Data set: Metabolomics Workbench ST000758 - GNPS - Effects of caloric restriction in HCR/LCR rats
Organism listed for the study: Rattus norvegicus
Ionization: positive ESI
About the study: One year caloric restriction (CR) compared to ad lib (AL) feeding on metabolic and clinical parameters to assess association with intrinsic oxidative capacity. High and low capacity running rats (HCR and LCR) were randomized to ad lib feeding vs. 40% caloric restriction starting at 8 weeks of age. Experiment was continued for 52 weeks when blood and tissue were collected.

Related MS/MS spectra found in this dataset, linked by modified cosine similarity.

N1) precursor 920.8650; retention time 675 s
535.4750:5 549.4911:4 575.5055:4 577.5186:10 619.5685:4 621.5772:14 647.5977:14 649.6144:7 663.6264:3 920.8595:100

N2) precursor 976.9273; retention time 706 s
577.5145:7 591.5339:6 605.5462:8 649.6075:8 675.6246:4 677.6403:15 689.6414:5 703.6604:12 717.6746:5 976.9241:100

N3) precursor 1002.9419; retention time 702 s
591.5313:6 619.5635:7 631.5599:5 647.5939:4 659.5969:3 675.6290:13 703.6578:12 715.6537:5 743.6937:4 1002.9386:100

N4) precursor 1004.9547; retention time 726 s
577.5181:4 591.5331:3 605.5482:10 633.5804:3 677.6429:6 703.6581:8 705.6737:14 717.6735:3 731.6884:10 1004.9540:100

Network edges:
N4 - N2: 28.0273 (+C2H4)
N3 - N2: 26.0146 (+C2H2)
N2 - N1: 56.0623 (+C4H8)

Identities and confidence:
N2: Lipid: TG 59:1 (C62H118O6, [M+NH4]+). Sum composition; the individual chains are not resolved.
N4: Lipid: TG 61:1 (C64H122O6, [M+NH4]+).
N3: triacylglycerol; TG 61:2; C64H120O6; [M+NH4]+.
N1: Level 3: TG 55:1 | C58H110O6 | [M+NH4]+. Only the total of carbons and double bonds is known.
